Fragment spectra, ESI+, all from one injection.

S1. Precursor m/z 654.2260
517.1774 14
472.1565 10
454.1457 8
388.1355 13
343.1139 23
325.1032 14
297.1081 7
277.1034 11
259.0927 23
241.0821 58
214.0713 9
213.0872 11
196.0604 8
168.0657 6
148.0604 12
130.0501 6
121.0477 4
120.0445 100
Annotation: Ion C27H36N5O14+, likely [M+H]+ of C27H35N5O14; structure open. Observed at 0.6 min.
Annotated peaks: 120.0445 C7H6NO+; 130.0501 C5H8NO3+; 148.0604 C5H10NO4+; 168.0657 C8H10NO3+; 196.0604 C9H10NO4+; 213.0872 C9H13N2O4+; 214.0713 C9H12NO5+; 241.0821 C10H13N2O5+; 259.0927 C10H15N2O6+; 277.1034 C10H17N2O7+; 297.1081 C13H17N2O6+; 325.1032 C14H17N2O7+; 343.1139 C14H19N2O8+; 388.1355 C15H22N3O9+; 454.1457 C19H24N3O10+; 472.1565 C19H26N3O11+; 517.1774 C20H29N4O12+
Chance of each structure for C27H35N5O14 [M+H]+: Nc1ccc(C(=O)NC(CCC(=O)NC(CCC(=O)NC(CCC(=O)NC(CCC(=O)O)C(=O)O)C(=O)O)C(=O)O)C(=O)O)cc1 (in silico), p=22%; not listed, p=78%

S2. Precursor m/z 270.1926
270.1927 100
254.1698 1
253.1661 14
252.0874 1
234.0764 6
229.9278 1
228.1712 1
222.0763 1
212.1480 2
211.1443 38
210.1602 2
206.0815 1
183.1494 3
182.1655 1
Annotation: Ion C12H24N5O2+, likely [M+H]+ of C12H23N5O2; structure open. Observed at 0.7 min.
Annotated peaks: 183.1494 C10H19N2O+; 210.1602 C11H20N3O+; 211.1443 C11H19N2O2+; 253.1661 C12H21N4O2+; 270.1927 C12H24N5O2+ precursor
Chance of each structure for C12H23N5O2 [M+H]+: cyclo(L-Leu-Arg), CC(C)CC1NC(=O)C(CCCNC(=N)N)NC1=O, p=43%; CCC(C)C1NC(=O)C(CCCNC(=N)N)NC1=O (in silico), p=4%; not listed, p=53%

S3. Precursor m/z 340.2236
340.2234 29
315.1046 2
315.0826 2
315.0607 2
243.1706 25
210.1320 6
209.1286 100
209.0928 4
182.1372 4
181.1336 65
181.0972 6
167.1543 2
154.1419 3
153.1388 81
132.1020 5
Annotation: Ion C17H30N3O4+, likely [M+H]+ of C17H29N3O4; structure open. Observed at 2.4 min.
Annotated peaks: 132.1020 C6H14NO2+; 153.1388 C9H17N2+; 181.0972 C9H13N2O2+; 181.1336 C10H17N2O+; 209.0928 C10H13N2O3+; 209.1286 C11H17N2O2+; 243.1706 C12H23N2O3+; 340.2234 C17H30N3O4+ precursor

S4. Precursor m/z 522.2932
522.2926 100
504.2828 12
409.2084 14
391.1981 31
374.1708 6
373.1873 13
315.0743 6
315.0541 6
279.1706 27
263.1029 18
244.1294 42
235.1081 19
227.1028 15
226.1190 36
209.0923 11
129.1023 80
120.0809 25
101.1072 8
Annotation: Ion C25H40N5O7+, likely [M+H]+ of C25H39N5O7; structure open. Observed at 2.4 min.
Annotated peaks: 101.1072 C5H13N2+; 120.0809 C8H10N+; 129.1023 C6H13N2O+; 209.0923 C10H13N2O3+; 226.1190 C10H16N3O3+; 227.1028 C10H15N2O4+; 235.1081 C12H15N2O3+; 244.1294 C10H18N3O4+; 263.1029 C13H15N2O4+; 279.1706 C15H23N2O3+; 373.1873 C19H25N4O4+; 374.1708 C19H24N3O5+; 391.1981 C19H27N4O5+; 409.2084 C19H29N4O6+; 504.2828 C25H38N5O6+; 522.2926 C25H40N5O7+ precursor
Chance of each structure for C25H39N5O7 [M+H]+: CCC(C)C(NC(=O)C(Cc1ccccc1)NC(=O)C(CC(=O)O)NC(=O)C(N)CCCCN)C(=O)O (in silico), p=11%; CC(C)CC(NC(=O)C(Cc1ccccc1)NC(=O)C(CC(=O)O)NC(=O)C(N)CCCCN)C(=O)O (in silico), p=7%; not listed, p=82%

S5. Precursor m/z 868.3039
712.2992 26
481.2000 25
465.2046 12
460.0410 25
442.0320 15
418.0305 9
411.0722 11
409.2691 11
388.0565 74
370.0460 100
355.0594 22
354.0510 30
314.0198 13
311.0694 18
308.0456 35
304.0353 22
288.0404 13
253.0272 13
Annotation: No annotation. Observed at 5.8 min.

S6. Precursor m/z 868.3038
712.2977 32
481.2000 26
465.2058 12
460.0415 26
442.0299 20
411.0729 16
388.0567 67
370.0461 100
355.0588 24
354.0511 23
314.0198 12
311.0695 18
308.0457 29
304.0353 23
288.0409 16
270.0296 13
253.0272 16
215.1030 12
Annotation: Not annotated. Observed at 5.9 min.

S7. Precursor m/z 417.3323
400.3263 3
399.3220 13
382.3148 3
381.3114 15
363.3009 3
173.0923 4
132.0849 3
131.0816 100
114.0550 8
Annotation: Ion C22H45N2O5+, likely [M+H]+ of C22H44N2O5; structure open. Observed at 6.4 min.
Annotated peaks: 114.0550 C5H8NO2+; 131.0816 C5H11N2O2+; 381.3114 C22H41N2O3+; 399.3220 C22H43N2O4+

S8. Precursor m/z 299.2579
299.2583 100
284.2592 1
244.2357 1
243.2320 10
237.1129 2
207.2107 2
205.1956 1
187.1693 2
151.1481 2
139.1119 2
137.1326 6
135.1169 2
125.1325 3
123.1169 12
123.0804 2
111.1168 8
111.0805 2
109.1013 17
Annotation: Composition C18H35O3+; not identified further. Observed at 6.8 min.
Annotated peaks: 109.1013 C8H13+; 111.0805 C7H11O+; 111.1168 C8H15+; 123.0804 C8H11O+; 123.1169 C9H15+; 125.1325 C9H17+; 135.1169 C10H15+; 137.1326 C10H17+; 139.1119 C9H15O+; 151.1481 C11H19+; 187.1693 C11H23O2+; 205.1956 C15H25+; 207.2107 C15H27+; 243.2320 C15H31O2+; 299.2583 C18H35O3+ precursor

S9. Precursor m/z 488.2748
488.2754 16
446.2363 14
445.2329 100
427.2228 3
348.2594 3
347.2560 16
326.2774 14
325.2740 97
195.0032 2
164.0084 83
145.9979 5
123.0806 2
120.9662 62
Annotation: Ion C22H44NNaO7P+, likely [M+Na]+ of C22H44NO7P; structure open. Observed at 7.0 min.
Annotated peaks: 145.9979 C2H6NNaO3P+; 164.0084 C2H8NNaO4P+; 325.2740 C20H37O3+; 347.2560 C20H36NaO3+; 445.2329 C20H39NaO7P+; 488.2754 C22H44NNaO7P+ precursor

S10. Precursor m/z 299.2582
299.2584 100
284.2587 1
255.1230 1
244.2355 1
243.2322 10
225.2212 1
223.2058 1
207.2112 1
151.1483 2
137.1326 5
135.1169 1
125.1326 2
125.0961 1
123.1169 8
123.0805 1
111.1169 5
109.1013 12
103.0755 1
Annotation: Composition C18H35O3+; not identified further. Observed at 7.1 min.
Annotated peaks: 103.0755 C5H11O2+; 109.1013 C8H13+; 111.1169 C8H15+; 123.0805 C8H11O+; 123.1169 C9H15+; 125.0961 C8H13O+; 125.1326 C9H17+; 135.1169 C10H15+; 137.1326 C10H17+; 151.1483 C11H19+; 207.2112 C15H27+; 223.2058 C15H27O+; 225.2212 C15H29O+; 243.2322 C15H31O2+; 299.2584 C18H35O3+ precursor

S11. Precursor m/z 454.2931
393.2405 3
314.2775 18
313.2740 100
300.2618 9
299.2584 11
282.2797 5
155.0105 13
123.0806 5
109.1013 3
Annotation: LPE 16:0, C21H44NO7P, [M+H]+; lysophosphatidylethanolamine by its class-specific fragments. Observed at 7.2 min.
Annotated peaks: 123.0806 C8H11O+; 155.0105 C3H8O5P+; 282.2797 C18H36NO+; 299.2584 C18H35O3+; 313.2740 C19H37O3+

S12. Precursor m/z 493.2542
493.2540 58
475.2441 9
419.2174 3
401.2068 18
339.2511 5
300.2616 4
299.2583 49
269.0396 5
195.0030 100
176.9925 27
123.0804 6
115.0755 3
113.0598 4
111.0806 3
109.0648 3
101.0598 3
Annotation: [M+Na]+ of LPG 15:0, C21H43O9P. Observed at 7.3 min.
Annotated peaks: 113.0598 C6H9O2+; 123.0804 C8H11O+; 176.9925 C3H7NaO5P+; 195.0030 C3H9NaO6P+; 269.0396 C6H15NaO8P+; 299.2583 C18H35O3+; 339.2511 C18H36NaO4+; 401.2068 C18H35NaO6P+; 475.2441 C21H41NaO8P+; 493.2540 C21H43NaO9P+ precursor

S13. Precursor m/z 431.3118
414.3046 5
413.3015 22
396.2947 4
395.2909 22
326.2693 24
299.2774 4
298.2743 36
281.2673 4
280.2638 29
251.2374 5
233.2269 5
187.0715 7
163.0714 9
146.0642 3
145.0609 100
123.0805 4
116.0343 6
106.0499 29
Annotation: Ion C22H43N2O6+, likely [M+H]+ of C22H42N2O6; structure open. Class: Carboxylic acids and derivatives. Observed at 7.3 min.
Annotated peaks: 106.0499 C3H8NO3+; 116.0343 C4H6NO3+; 123.0805 C8H11O+; 145.0609 C5H9N2O3+; 163.0714 C5H11N2O4+; 187.0715 C7H11N2O4+; 233.2269 C17H29+; 251.2374 C17H31O+; 280.2638 C18H34NO+; 298.2743 C18H36NO2+; 326.2693 C19H36NO3+; 395.2909 C22H39N2O4+; 413.3015 C22H41N2O5+
Chance of each structure for C22H42N2O6 [M+H]+: N-3-hydroxy-13-methyl-hexadecanoyl glycyl-serine, CC(C)CCCCCCCCCCCC(O)CC(=O)NCC(=O)NC(CO)C(=O)O, p=30%; CCCCCCCCCCCCCCC(O)CC(=O)NCC(=O)NC(CO)C(=O)O (in silico), p=3%; CCCC(C)CCCCCCCCCC(O)CC(=O)NCC(=O)NC(CO)C(=O)O, p=3%; not listed, p=64%

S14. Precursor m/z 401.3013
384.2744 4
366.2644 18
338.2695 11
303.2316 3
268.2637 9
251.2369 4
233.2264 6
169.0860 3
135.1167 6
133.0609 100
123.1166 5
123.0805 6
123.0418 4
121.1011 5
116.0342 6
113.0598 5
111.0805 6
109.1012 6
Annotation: Ion C21H41N2O5+, likely [M+H]+ of C21H40N2O5; structure open. Observed at 7.4 min.
Annotated peaks: 109.1012 C8H13+; 111.0805 C7H11O+; 113.0598 C6H9O2+; 116.0342 C4H6NO3+; 121.1011 C9H13+; 123.0805 C8H11O+; 123.1166 C9H15+; 133.0609 C4H9N2O3+; 135.1167 C10H15+; 233.2264 C17H29+; 251.2369 C17H31O+; 268.2637 C17H34NO+; 338.2695 C20H36NO3+; 366.2644 C21H36NO4+

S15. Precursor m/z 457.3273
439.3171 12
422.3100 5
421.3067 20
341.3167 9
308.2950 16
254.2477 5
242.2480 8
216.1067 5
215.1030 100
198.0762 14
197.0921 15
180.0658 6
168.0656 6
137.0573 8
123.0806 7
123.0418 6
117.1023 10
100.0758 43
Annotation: Ion C24H45N2O6+, likely [M+H]+ of C24H44N2O6; structure open. Observed at 7.4 min.
Annotated peaks: 100.0758 C5H10NO+; 117.1023 C5H13N2O+; 123.0806 C8H11O+; 168.0656 C8H10NO3+; 180.0658 C9H10NO3+; 197.0921 C9H13N2O3+; 198.0762 C9H12NO4+; 215.1030 C9H15N2O4+; 242.2480 C15H32NO+; 254.2477 C16H32NO+; 308.2950 C20H38NO+; 341.3167 C20H41N2O2+; 421.3067 C24H41N2O4+; 439.3171 C24H43N2O5+

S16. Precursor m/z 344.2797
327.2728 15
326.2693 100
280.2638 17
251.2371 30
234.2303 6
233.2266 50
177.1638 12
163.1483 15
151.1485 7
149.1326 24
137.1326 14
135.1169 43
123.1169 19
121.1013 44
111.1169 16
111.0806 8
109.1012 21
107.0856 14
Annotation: Composition C19H38NO4+; not identified further. Observed at 7.7 min.
Annotated peaks: 107.0856 C8H11+; 109.1012 C8H13+; 111.0806 C7H11O+; 111.1169 C8H15+; 121.1013 C9H13+; 123.1169 C9H15+; 135.1169 C10H15+; 137.1326 C10H17+; 149.1326 C11H17+; 151.1485 C11H19+; 163.1483 C12H19+; 177.1638 C13H21+; 233.2266 C17H29+; 251.2371 C17H31O+; 280.2638 C18H34NO+; 326.2693 C19H36NO3+

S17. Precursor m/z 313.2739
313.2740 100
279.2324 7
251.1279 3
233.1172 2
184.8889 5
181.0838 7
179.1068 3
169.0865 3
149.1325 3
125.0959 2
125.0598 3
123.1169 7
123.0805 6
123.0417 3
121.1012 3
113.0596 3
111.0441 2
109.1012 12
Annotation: Composition C19H37O3+; not identified further. Observed at 7.7 min.
Annotated peaks: 109.1012 C8H13+; 111.0441 C6H7O2+; 113.0596 C6H9O2+; 121.1012 C9H13+; 123.0805 C8H11O+; 123.1169 C9H15+; 125.0598 C7H9O2+; 125.0959 C8H13O+; 149.1325 C11H17+; 279.2324 C18H31O2+; 313.2740 C19H37O3+ precursor

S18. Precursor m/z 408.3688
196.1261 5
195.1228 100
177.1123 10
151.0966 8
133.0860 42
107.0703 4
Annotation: Ion C22H50NO5+, likely [M+NH4]+ of C22H46O5; structure open. Observed at 8.3 min.
Annotated peaks: 107.0703 C4H11O3+; 151.0966 C6H15O4+; 195.1228 C8H19O5+
Chance of each structure for C22H46O5 [M+NH4]+: 2-[2-[2-(2-tetradecoxyethoxy)ethoxy]ethoxy]ethanol, CCCCCCCCCCCCCCOCCOCCOCCOCCO, p=47%; CCCCCCCCCCC(C)CCOCCOCCOCCOCCO (in silico), p=3%; not listed, p=50%

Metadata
Organism or sample type: Herbiconiux sp. YR403
MS platform: Q Exactive
Extract: methanol-water (1:1)
Method: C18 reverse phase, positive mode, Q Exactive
Strain: Herbiconiux sp. YR403
Medium: R2A
Material: culture supernatant
Study: Populus trees 153 microbial isolates
Keywords: Populus tree, Plant-microbiome
MassIVE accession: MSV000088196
